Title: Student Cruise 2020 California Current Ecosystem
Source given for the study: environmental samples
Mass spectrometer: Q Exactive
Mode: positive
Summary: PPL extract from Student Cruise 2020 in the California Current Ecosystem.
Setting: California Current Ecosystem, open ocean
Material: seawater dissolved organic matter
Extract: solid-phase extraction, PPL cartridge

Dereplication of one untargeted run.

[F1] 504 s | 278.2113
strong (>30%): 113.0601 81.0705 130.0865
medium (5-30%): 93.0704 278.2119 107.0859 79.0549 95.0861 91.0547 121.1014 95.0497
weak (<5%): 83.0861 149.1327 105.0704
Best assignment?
Composition C17H28NO2+; not identified further.
Fragment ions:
m/z 79.0549 C6H7+ loss of C11H21NO2
m/z 81.0705 C6H9+ loss of C11H19NO2
m/z 83.0861 C6H11+ loss of C11H17NO2
m/z 91.0547 C7H7+ loss of C10H21NO2
m/z 93.0704 C7H9+ loss of C10H19NO2
m/z 95.0497 C6H7O+ loss of C11H21NO
m/z 95.0861 C7H11+ loss of C10H17NO2
m/z 107.0859 C8H11+ loss of C9H17NO2
m/z 113.0601 C6H9O2+ loss of C11H19N
m/z 121.1014 C9H13+ loss of C8H15NO2
m/z 130.0865 C6H12NO2+ loss of C11H16
m/z 278.2119 precursor

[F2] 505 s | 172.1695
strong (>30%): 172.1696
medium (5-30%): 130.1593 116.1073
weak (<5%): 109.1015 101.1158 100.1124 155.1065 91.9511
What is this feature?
Likely formula C10H21NO ([M+H]+, ion C10H22NO+).
Fragment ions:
m/z 100.1124 C6H14N+ loss of C4H8O
m/z 109.1015 C8H13+ loss of C2H9NO
m/z 116.1073 C6H14NO+ loss of C4H8
m/z 130.1593 C8H20N+ loss of C2H2O
m/z 172.1696 precursor
Chance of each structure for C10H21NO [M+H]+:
N,N-Dibutylacetamide, CCCCN(CCCC)C(C)=O, p=0.14
something else, p=0.86

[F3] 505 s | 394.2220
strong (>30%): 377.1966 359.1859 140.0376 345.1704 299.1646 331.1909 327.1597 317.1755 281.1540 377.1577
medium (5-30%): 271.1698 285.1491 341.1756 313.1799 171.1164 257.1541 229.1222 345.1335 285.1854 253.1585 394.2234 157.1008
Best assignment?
Likely formula C21H28O6 ([M+NH4]+, ion C21H32NO6+).
Fragment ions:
m/z 157.1008 C12H13+
m/z 171.1164 C13H15+
m/z 229.1222 C15H17O2+ loss of C6H15NO4
m/z 257.1541 C17H21O2+ loss of C4H11NO4
m/z 271.1698 C18H23O2+ loss of C3H9NO4
m/z 281.1540 C19H21O2+ loss of C2H11NO4
m/z 285.1491 C18H21O3+ loss of C3H11NO3
m/z 285.1854 C19H25O2+ loss of C2H7NO4
m/z 299.1646 C19H23O3+ loss of C2H9NO3
m/z 313.1799 C20H25O3+ loss of CH7NO3
m/z 317.1755 C19H25O4+ loss of C2H7NO2
m/z 327.1597 C20H23O4+ loss of CH9NO2
m/z 331.1909 C20H27O4+ loss of CH5NO2
m/z 341.1756 C21H25O4+ loss of 2 H2O + NH3
m/z 345.1704 C20H25O5+ loss of CH7NO
m/z 359.1859 C21H27O5+ loss of H2O + NH3
m/z 377.1966 C21H29O6+ loss of NH3
m/z 394.2234 precursor

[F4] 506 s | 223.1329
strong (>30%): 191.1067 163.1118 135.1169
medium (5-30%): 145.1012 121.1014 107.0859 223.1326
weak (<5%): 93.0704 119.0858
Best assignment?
Likely formula C13H18O3 ([M+H]+, ion C13H19O3+).
Fragment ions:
m/z 93.0704 C7H9+ loss of C6H10O3
m/z 107.0859 C8H11+ loss of C5H8O3
m/z 121.1014 C9H13+ loss of C4H6O3
m/z 135.1169 C10H15+ loss of C3H4O3
m/z 145.1012 C11H13+ loss of C2H6O3
m/z 163.1118 C11H15O+ loss of C2H4O2
m/z 191.1067 C12H15O2+ loss of CH4O
m/z 223.1326 precursor

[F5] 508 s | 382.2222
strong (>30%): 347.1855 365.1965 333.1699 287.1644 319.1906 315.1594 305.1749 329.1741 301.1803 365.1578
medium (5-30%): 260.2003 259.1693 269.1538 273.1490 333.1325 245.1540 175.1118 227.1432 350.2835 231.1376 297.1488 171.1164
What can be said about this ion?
Likely formula C20H28O6 ([M+NH4]+, ion C20H32NO6+).
Fragment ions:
m/z 171.1164 C13H15+
m/z 175.1118 C12H15O+
m/z 245.1540 C16H21O2+ loss of C4H11NO4
m/z 259.1693 C17H23O2+ loss of C3H9NO4
m/z 269.1538 C18H21O2+ loss of C2H11NO4
m/z 273.1490 C17H21O3+ loss of C3H11NO3
m/z 287.1644 C18H23O3+ loss of C2H9NO3
m/z 297.1488 C19H21O3+ loss of CH11NO3
m/z 301.1803 C19H25O3+ loss of CH7NO3
m/z 305.1749 C18H25O4+ loss of C2H7NO2
m/z 315.1594 C19H23O4+ loss of CH9NO2
m/z 319.1906 C19H27O4+ loss of CH5NO2
m/z 333.1699 C19H25O5+ loss of CH7NO
m/z 347.1855 C20H27O5+ loss of H2O + NH3
m/z 365.1965 C20H29O6+ loss of NH3

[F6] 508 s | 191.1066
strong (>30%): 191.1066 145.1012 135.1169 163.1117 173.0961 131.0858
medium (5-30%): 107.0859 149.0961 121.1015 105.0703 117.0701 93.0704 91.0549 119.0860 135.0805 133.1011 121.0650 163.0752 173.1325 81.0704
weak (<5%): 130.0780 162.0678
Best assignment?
Composition C12H15O2+; not identified further.
Fragment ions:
m/z 81.0704 C6H9+ loss of C6H6O2
m/z 91.0549 C7H7+ loss of C5H8O2
m/z 93.0704 C7H9+ loss of C5H6O2
m/z 105.0703 C8H9+ loss of C4H6O2
m/z 107.0859 C8H11+ loss of C4H4O2
m/z 117.0701 C9H9+ loss of C3H6O2
m/z 119.0860 C9H11+ loss of C3H4O2
m/z 121.0650 C8H9O+ loss of C4H6O
m/z 121.1015 C9H13+ loss of C3H2O2
m/z 131.0858 C10H11+ loss of C2H4O2
m/z 135.0805 C9H11O+ loss of C3H4O
m/z 135.1169 C10H15+ loss of C2O2
m/z 145.1012 C11H13+ loss of CH2O2
m/z 149.0961 C10H13O+ loss of C2H2O
m/z 163.0752 C10H11O2+ loss of C2H4
m/z 163.1117 C11H15O+ loss of CO
m/z 173.0961 C12H13O+ loss of H2O
m/z 191.1066 precursor

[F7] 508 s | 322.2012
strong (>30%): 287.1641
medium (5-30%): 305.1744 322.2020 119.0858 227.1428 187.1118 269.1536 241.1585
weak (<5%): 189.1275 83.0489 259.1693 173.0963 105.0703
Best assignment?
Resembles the [M+NH4]+ spectrum of Psilostachyin B (C=C1C(=O)OC2C1CCC(C)=C1CCC(=O)OC12C, m/z 280.1543); the precursor differs by +C3H6. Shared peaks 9, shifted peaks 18. That gives C18H24O4 ([M+NH4]+). Treat the relationship as a lead only.
Fragment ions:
m/z 105.0703 C8H9+
m/z 119.0858 C9H11+
m/z 187.1118 C13H15O+ loss of C5H13NO3
m/z 189.1275 C13H17O+ loss of C5H11NO3
m/z 227.1428 C16H19O+ loss of C2H9NO3
m/z 259.1693 C17H23O2+ loss of CH5NO2
m/z 269.1536 C18H21O2+ loss of 2 H2O + NH3
m/z 287.1641 C18H23O3+ loss of H2O + NH3
m/z 322.2020 precursor

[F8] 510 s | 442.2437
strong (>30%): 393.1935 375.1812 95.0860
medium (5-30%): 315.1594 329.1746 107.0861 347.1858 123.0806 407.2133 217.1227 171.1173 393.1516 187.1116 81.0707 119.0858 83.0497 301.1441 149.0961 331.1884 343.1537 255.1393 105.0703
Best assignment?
Likely formula C22H32O8 ([M+NH4]+, ion C22H36NO8+).
Fragment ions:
m/z 81.0707 C6H9+
m/z 83.0497 C5H7O+
m/z 95.0860 C7H11+
m/z 105.0703 C8H9+
m/z 107.0861 C8H11+
m/z 119.0858 C9H11+
m/z 123.0806 C8H11O+
m/z 149.0961 C10H13O+
m/z 171.1173 C13H15+
m/z 187.1116 C13H15O+
m/z 217.1227 C14H17O2+
m/z 315.1594 C19H23O4+ loss of C3H13NO4
m/z 329.1746 C20H25O4+ loss of C2H11NO4
m/z 347.1858 C20H27O5+ loss of C2H9NO3
m/z 375.1812 C21H27O6+ loss of CH9NO2
m/z 393.1935 C21H29O7+ loss of CH7NO

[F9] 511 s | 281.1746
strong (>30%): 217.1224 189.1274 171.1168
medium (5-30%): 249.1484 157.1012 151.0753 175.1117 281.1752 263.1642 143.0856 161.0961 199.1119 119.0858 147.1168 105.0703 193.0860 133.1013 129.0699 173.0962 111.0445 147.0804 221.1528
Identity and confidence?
Likely formula C16H24O4 ([M+H]+, ion C16H25O4+).
Fragment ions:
m/z 105.0703 C8H9+ loss of C8H16O4
m/z 111.0445 C6H7O2+ loss of C10H18O2
m/z 119.0858 C9H11+ loss of C7H14O4
m/z 129.0699 C10H9+ loss of C6H16O4
m/z 143.0856 C11H11+ loss of C5H14O4
m/z 147.0804 C10H11O+ loss of C6H14O3
m/z 147.1168 C11H15+ loss of C5H10O4
m/z 151.0753 C9H11O2+ loss of C7H14O2
m/z 161.0961 C11H13O+ loss of C5H12O3
m/z 171.1168 C13H15+ loss of C3H10O4
m/z 175.1117 C12H15O+ loss of C4H10O3
m/z 189.1274 C13H17O+ loss of C3H8O3
m/z 193.0860 C11H13O3+ loss of C5H12O
m/z 199.1119 C14H15O+ loss of C2H10O3
m/z 217.1224 C14H17O2+ loss of C2H8O2
m/z 249.1484 C15H21O3+ loss of CH4O
m/z 263.1642 C16H23O3+ loss of H2O
m/z 281.1752 precursor

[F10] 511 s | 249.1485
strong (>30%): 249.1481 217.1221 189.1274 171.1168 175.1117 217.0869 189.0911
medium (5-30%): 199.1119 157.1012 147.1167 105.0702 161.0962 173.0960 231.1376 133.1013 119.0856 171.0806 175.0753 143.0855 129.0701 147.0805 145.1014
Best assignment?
Composition C15H21O3+; not identified further. Co-elutes with F9, which gives this ion as a fragment: possibly formed in the source.
Fragment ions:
m/z 105.0702 C8H9+ loss of C7H12O3
m/z 119.0856 C9H11+ loss of C6H10O3
m/z 129.0701 C10H9+ loss of C5H12O3
m/z 143.0855 C11H11+ loss of C4H10O3
m/z 145.1014 C11H13+ loss of C4H8O3
m/z 147.0805 C10H11O+ loss of C5H10O2
m/z 147.1167 C11H15+ loss of C4H6O3
m/z 157.1012 C12H13+ loss of C3H8O3
m/z 161.0962 C11H13O+ loss of C4H8O2
m/z 171.0806 C12H11O+ loss of C3H10O2
m/z 171.1168 C13H15+ loss of C2H6O3
m/z 173.0960 C12H13O+ loss of C3H8O2
m/z 175.0753 C11H11O2+ loss of C4H10O
m/z 175.1117 C12H15O+ loss of C3H6O2
m/z 189.0911 C12H13O2+ loss of C3H8O
m/z 189.1274 C13H17O+ loss of C2H4O2
m/z 199.1119 C14H15O+ loss of CH6O2
m/z 217.1221 C14H17O2+ loss of CH4O
m/z 249.1481 precursor

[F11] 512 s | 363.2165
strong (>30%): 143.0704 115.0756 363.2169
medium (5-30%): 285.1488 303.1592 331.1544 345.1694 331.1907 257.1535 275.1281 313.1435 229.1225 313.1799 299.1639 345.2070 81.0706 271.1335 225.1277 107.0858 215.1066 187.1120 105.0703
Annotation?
Composition C21H31O5+; not identified further.
Fragment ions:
m/z 81.0706 C6H9+
m/z 105.0703 C8H9+
m/z 107.0858 C8H11+
m/z 115.0756 C6H11O2+
m/z 143.0704 C7H11O3+
m/z 187.1120 C13H15O+ loss of C8H16O4
m/z 215.1066 C14H15O2+ loss of C7H16O3
m/z 229.1225 C15H17O2+ loss of C6H14O3
m/z 257.1535 C17H21O2+ loss of C4H10O3
m/z 275.1281 C16H19O4+ loss of C5H12O
m/z 285.1488 C18H21O3+ loss of C3H10O2
m/z 303.1592 C18H23O4+ loss of C3H8O
m/z 313.1799 C20H25O3+ loss of CH6O2
m/z 331.1907 C20H27O4+ loss of CH4O
m/z 345.2070 C21H29O4+ loss of H2O
m/z 363.2169 precursor

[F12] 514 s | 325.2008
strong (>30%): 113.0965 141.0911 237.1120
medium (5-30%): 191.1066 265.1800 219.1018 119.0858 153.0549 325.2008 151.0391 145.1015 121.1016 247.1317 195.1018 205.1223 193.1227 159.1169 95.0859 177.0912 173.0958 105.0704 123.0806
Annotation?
Composition C18H29O5+; not identified further.
Fragment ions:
m/z 95.0859 C7H11+
m/z 105.0704 C8H9+
m/z 113.0965 C7H13O+
m/z 119.0858 C9H11+
m/z 121.1016 C9H13+
m/z 123.0806 C8H11O+
m/z 141.0911 C8H13O2+ loss of C10H16O3
m/z 145.1015 C11H13+ loss of C7H16O5
m/z 151.0391 C8H7O3+ loss of C10H22O2
m/z 153.0549 C8H9O3+ loss of C10H20O2
m/z 159.1169 C12H15+ loss of C6H14O5
m/z 173.0958 C12H13O+ loss of C6H16O4
m/z 177.0912 C11H13O2+ loss of C7H16O3
m/z 191.1066 C12H15O2+ loss of C6H14O3
m/z 193.1227 C12H17O2+ loss of C6H12O3
m/z 195.1018 C11H15O3+ loss of C7H14O2
m/z 205.1223 C13H17O2+ loss of C5H12O3
m/z 237.1120 C13H17O4+ loss of C5H12O
m/z 265.1800 C16H25O3+ loss of C2H4O2
m/z 325.2008 precursor

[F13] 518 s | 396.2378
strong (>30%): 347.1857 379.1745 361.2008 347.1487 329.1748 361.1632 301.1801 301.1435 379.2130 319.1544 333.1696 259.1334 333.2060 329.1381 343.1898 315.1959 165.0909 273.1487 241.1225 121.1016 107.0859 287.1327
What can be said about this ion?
Likely formula C21H30O6 ([M+NH4]+, ion C21H34NO6+).
Fragment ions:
m/z 107.0859 C8H11+
m/z 121.1016 C9H13+
m/z 165.0909 C10H13O2+
m/z 301.1435 C18H21O4+ loss of C3H13NO2
m/z 301.1801 C19H25O3+ loss of C2H9NO3
m/z 315.1959 C20H27O3+ loss of CH7NO3
m/z 319.1544 C18H23O5+ loss of C3H11NO
m/z 329.1748 C20H25O4+ loss of CH9NO2
m/z 333.1696 C19H25O5+ loss of C2H9NO
m/z 333.2060 C20H29O4+ loss of CH5NO2
m/z 347.1857 C20H27O5+ loss of CH7NO
m/z 361.2008 C21H29O5+ loss of H2O + NH3
m/z 379.2130 C21H31O6+ loss of NH3

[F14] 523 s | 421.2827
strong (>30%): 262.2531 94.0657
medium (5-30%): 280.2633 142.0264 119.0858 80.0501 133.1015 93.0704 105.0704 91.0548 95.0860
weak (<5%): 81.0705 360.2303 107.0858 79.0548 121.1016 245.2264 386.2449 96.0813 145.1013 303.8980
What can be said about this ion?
Likely formula C20H41N2O5P ([M+H]+, ion C20H42N2O5P+). Class: Organic phosphoric acids and derivatives.
Fragment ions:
m/z 79.0548 C6H7+
m/z 80.0501 C5H6N+
m/z 81.0705 C6H9+
m/z 91.0548 C7H7+
m/z 93.0704 C7H9+
m/z 94.0657 C6H8N+
m/z 95.0860 C7H11+
m/z 105.0704 C8H9+
m/z 107.0858 C8H11+
m/z 119.0858 C9H11+
m/z 121.1016 C9H13+
m/z 142.0264 C2H9NO4P+
m/z 245.2264 C18H29+ loss of C2H13N2O5P
m/z 262.2531 C18H32N+ loss of C2H10NO5P
m/z 360.2303 C18H35NO4P+ loss of C2H7NO
Chance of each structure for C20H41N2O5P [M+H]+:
CCCCCCCCCC=CCCC=CC(O)C(N)COP(=O)(O)OCCN (in silico), p=0.16
something else, p=0.84

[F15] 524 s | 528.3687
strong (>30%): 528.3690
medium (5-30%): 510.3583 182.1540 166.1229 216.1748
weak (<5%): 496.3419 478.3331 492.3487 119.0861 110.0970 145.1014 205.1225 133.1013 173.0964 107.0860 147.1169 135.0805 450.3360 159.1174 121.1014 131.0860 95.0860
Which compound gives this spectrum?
Composition C32H50NO5+; not identified further.
Fragment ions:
m/z 95.0860 C7H11+
m/z 107.0860 C8H11+
m/z 110.0970 C7H12N+
m/z 119.0861 C9H11+
m/z 121.1014 C9H13+
m/z 131.0860 C10H11+
m/z 135.0805 C9H11O+
m/z 145.1014 C11H13+
m/z 147.1169 C11H15+
m/z 159.1174 C12H15+
m/z 166.1229 C10H16NO+
m/z 173.0964 C12H13O+
m/z 182.1540 C11H20NO+
m/z 205.1225 C13H17O2+
m/z 216.1748 C15H22N+
m/z 478.3331 C31H44NO3+ loss of CH6O2
m/z 492.3487 C32H46NO3+ loss of 2 H2O
m/z 496.3419 C31H46NO4+ loss of CH4O
m/z 510.3583 C32H48NO4+ loss of H2O
m/z 528.3690 precursor

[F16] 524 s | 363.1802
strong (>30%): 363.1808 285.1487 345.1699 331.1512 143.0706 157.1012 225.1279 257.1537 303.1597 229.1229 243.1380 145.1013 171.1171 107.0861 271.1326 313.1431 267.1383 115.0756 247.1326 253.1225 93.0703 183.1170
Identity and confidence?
Composition C20H27O6+; not identified further.
Fragment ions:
m/z 93.0703 C7H9+
m/z 107.0861 C8H11+
m/z 115.0756 C6H11O2+
m/z 143.0706 C7H11O3+
m/z 145.1013 C11H13+
m/z 157.1012 C12H13+
m/z 171.1171 C13H15+ loss of C7H12O6
m/z 183.1170 C14H15+ loss of C6H12O6
m/z 225.1279 C16H17O+ loss of C4H10O5
m/z 229.1229 C15H17O2+ loss of C5H10O4
m/z 243.1380 C16H19O2+ loss of C4H8O4
m/z 253.1225 C17H17O2+ loss of C3H10O4
m/z 257.1537 C17H21O2+ loss of C3H6O4
m/z 267.1383 C18H19O2+ loss of C2H8O4
m/z 285.1487 C18H21O3+ loss of C2H6O3
m/z 303.1597 C18H23O4+ loss of C2H4O2
m/z 345.1699 C20H25O5+ loss of H2O
m/z 363.1808 precursor

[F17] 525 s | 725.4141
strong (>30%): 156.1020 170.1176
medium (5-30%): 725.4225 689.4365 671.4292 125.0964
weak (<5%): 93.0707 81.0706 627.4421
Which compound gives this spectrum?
Unknown.

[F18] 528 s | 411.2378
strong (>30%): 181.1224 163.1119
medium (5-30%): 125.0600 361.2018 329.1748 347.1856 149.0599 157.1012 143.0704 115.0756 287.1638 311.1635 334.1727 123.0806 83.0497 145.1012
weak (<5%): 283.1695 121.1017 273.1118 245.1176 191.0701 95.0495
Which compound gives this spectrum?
Likely formula C22H34O7 ([M+H]+, ion C22H35O7+).
Fragment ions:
m/z 83.0497 C5H7O+
m/z 95.0495 C6H7O+
m/z 115.0756 C6H11O2+
m/z 121.1017 C9H13+
m/z 123.0806 C8H11O+
m/z 125.0600 C7H9O2+
m/z 143.0704 C7H11O3+
m/z 145.1012 C11H13+
m/z 149.0599 C9H9O2+
m/z 157.1012 C12H13+
m/z 163.1119 C11H15O+
m/z 181.1224 C11H17O2+
m/z 191.0701 C11H11O3+
m/z 283.1695 C19H23O2+ loss of C3H12O5
m/z 329.1748 C20H25O4+ loss of C2H10O3
m/z 347.1856 C20H27O5+ loss of C2H8O2
m/z 361.2018 C21H29O5+ loss of CH6O2

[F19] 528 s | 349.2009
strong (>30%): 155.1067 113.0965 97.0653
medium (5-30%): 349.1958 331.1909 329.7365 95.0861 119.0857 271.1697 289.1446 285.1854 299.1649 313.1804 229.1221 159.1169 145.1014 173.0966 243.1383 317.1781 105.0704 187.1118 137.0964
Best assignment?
Composition C20H29O5+; not identified further.
Fragment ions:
m/z 95.0861 C7H11+
m/z 97.0653 C6H9O+
m/z 105.0704 C8H9+
m/z 113.0965 C7H13O+
m/z 119.0857 C9H11+
m/z 137.0964 C9H13O+
m/z 145.1014 C11H13+
m/z 155.1067 C9H15O2+ loss of C11H14O3
m/z 159.1169 C12H15+ loss of C8H14O5
m/z 173.0966 C12H13O+ loss of C8H16O4
m/z 187.1118 C13H15O+ loss of C7H14O4
m/z 229.1221 C15H17O2+ loss of C5H12O3
m/z 243.1383 C16H19O2+ loss of C4H10O3
m/z 271.1697 C18H23O2+ loss of C2H6O3
m/z 285.1854 C19H25O2+ loss of CH2O2 + H2O
m/z 289.1446 C17H21O4+ loss of C3H8O
m/z 299.1649 C19H23O3+ loss of CH6O2
m/z 313.1804 C20H25O3+ loss of 2 H2O
m/z 331.1909 C20H27O4+ loss of H2O

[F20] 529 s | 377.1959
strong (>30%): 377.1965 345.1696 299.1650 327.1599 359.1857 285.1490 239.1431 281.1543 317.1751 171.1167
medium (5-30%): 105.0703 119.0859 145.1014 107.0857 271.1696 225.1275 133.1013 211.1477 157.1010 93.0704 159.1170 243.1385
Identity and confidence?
Composition C21H29O6+; not identified further. Class: Prenol lipids.
Fragment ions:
m/z 93.0704 C7H9+
m/z 105.0703 C8H9+
m/z 107.0857 C8H11+
m/z 119.0859 C9H11+
m/z 145.1014 C11H13+
m/z 157.1010 C12H13+
m/z 159.1170 C12H15+
m/z 171.1167 C13H15+
m/z 225.1275 C16H17O+ loss of C5H12O5
m/z 239.1431 C17H19O+ loss of C4H10O5
m/z 243.1385 C16H19O2+ loss of C5H10O4
m/z 271.1696 C18H23O2+ loss of C3H6O4
m/z 281.1543 C19H21O2+ loss of C2H8O4
m/z 285.1490 C18H21O3+ loss of C3H8O3
m/z 299.1650 C19H23O3+ loss of C2H6O3
m/z 317.1751 C19H25O4+ loss of C2H4O2
m/z 327.1599 C20H23O4+ loss of CH6O2
m/z 345.1696 C20H25O5+ loss of CH4O
m/z 359.1857 C21H27O5+ loss of H2O
m/z 377.1965 precursor

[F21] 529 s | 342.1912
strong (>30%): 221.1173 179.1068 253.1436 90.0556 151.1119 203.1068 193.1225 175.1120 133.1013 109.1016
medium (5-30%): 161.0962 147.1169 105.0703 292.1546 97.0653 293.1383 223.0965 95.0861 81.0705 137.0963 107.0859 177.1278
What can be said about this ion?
Composition C17H28NO6+; not identified further.
Fragment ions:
m/z 81.0705 C6H9+
m/z 90.0556 C3H8NO2+
m/z 95.0861 C7H11+
m/z 97.0653 C6H9O+
m/z 105.0703 C8H9+
m/z 107.0859 C8H11+
m/z 109.1016 C8H13+
m/z 137.0963 C9H13O+
m/z 147.1169 C11H15+ loss of C6H13NO6
m/z 151.1119 C10H15O+ loss of C7H13NO5
m/z 161.0962 C11H13O+ loss of C6H15NO5
m/z 175.1120 C12H15O+ loss of C5H13NO5
m/z 177.1278 C12H17O+ loss of C5H11NO5
m/z 179.1068 C11H15O2+ loss of C6H13NO4
m/z 193.1225 C12H17O2+ loss of C5H11NO4
m/z 221.1173 C13H17O3+ loss of C4H11NO3
m/z 223.0965 C12H15O4+ loss of C5H13NO2
m/z 253.1436 C14H21O4+ loss of C3H7NO2
m/z 292.1546 C16H22NO4+ loss of CH6O2
m/z 293.1383 C16H21O5+ loss of CH7NO

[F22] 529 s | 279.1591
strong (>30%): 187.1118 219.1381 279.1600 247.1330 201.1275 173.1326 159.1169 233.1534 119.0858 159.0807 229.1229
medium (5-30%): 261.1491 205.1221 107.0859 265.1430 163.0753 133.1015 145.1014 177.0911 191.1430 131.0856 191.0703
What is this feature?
Composition C16H23O4+; not identified further.
Fragment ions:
m/z 107.0859 C8H11+ loss of C8H12O4
m/z 119.0858 C9H11+ loss of C7H12O4
m/z 131.0856 C10H11+ loss of C6H12O4
m/z 145.1014 C11H13+ loss of C5H10O4
m/z 159.0807 C11H11O+ loss of C5H12O3
m/z 159.1169 C12H15+ loss of C4H8O4
m/z 163.0753 C10H11O2+ loss of C6H12O2
m/z 173.1326 C13H17+ loss of C3H6O4
m/z 177.0911 C11H13O2+ loss of C5H10O2
m/z 187.1118 C13H15O+ loss of C3H8O3
m/z 191.0703 C11H11O3+ loss of C5H12O
m/z 191.1430 C13H19O+ loss of C3H4O3
m/z 201.1275 C14H17O+ loss of C2H6O3
m/z 205.1221 C13H17O2+ loss of C3H6O2
m/z 219.1381 C14H19O2+ loss of C2H4O2
m/z 229.1229 C15H17O2+ loss of CH6O2
m/z 233.1534 C15H21O2+ loss of CH2O2
m/z 247.1330 C15H19O3+ loss of CH4O
m/z 261.1491 C16H21O3+ loss of H2O
m/z 279.1600 precursor

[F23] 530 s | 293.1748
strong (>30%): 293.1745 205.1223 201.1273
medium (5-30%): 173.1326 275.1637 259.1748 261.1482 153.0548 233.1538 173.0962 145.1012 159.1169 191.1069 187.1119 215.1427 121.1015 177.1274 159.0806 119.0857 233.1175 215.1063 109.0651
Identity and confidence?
Composition C17H25O4+; not identified further.
Fragment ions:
m/z 109.0651 C7H9O+ loss of C10H16O3
m/z 119.0857 C9H11+ loss of C8H14O4
m/z 121.1015 C9H13+ loss of C8H12O4
m/z 145.1012 C11H13+ loss of C6H12O4
m/z 153.0548 C8H9O3+ loss of C9H16O
m/z 159.0806 C11H11O+ loss of C6H14O3
m/z 159.1169 C12H15+ loss of C5H10O4
m/z 173.0962 C12H13O+ loss of C5H12O3
m/z 173.1326 C13H17+ loss of C4H8O4
m/z 177.1274 C12H17O+ loss of C5H8O3
m/z 187.1119 C13H15O+ loss of C4H10O3
m/z 191.1069 C12H15O2+ loss of C5H10O2
m/z 201.1273 C14H17O+ loss of C3H8O3
m/z 205.1223 C13H17O2+ loss of C4H8O2
m/z 233.1175 C14H17O3+ loss of C3H8O
m/z 233.1538 C15H21O2+ loss of C2H4O2
m/z 293.1745 precursor

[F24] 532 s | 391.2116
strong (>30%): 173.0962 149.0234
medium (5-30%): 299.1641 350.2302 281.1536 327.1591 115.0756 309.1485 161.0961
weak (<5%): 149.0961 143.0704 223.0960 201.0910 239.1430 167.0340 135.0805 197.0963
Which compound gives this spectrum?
Composition C22H31O6+; not identified further.
Fragment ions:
m/z 115.0756 C6H11O2+
m/z 143.0704 C7H11O3+
m/z 149.0234 C8H5O3+
m/z 149.0961 C10H13O+
m/z 161.0961 C11H13O+
m/z 173.0962 C12H13O+
m/z 281.1536 C19H21O2+ loss of C3H10O4
m/z 299.1641 C19H23O3+ loss of C3H8O3
m/z 309.1485 C20H21O3+ loss of C2H10O3
m/z 327.1591 C20H23O4+ loss of C2H8O2

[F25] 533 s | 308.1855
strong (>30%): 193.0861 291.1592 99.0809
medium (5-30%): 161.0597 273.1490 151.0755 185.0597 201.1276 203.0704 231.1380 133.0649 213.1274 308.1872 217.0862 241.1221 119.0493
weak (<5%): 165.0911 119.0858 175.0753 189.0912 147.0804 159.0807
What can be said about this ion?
Likely formula C17H22O4 ([M+NH4]+, ion C17H26NO4+).
Fragment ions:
m/z 99.0809 C6H11O+
m/z 119.0493 C8H7O+ loss of C9H19NO3
m/z 119.0858 C9H11+ loss of C8H15NO4
m/z 133.0649 C9H9O+ loss of C8H17NO3
m/z 147.0804 C10H11O+ loss of C7H15NO3
m/z 151.0755 C9H11O2+ loss of C8H15NO2
m/z 159.0807 C11H11O+ loss of C6H15NO3
m/z 161.0597 C10H9O2+ loss of C7H17NO2
m/z 165.0911 C10H13O2+ loss of C7H13NO2
m/z 175.0753 C11H11O2+ loss of C6H15NO2
m/z 189.0912 C12H13O2+ loss of C5H13NO2
m/z 193.0861 C11H13O3+ loss of C6H13NO
m/z 201.1276 C14H17O+ loss of C3H9NO3
m/z 213.1274 C15H17O+ loss of C2H9NO3
m/z 231.1380 C15H19O2+ loss of C2H7NO2
m/z 273.1490 C17H21O3+ loss of H2O + NH3
m/z 291.1592 C17H23O4+ loss of NH3
m/z 308.1872 precursor
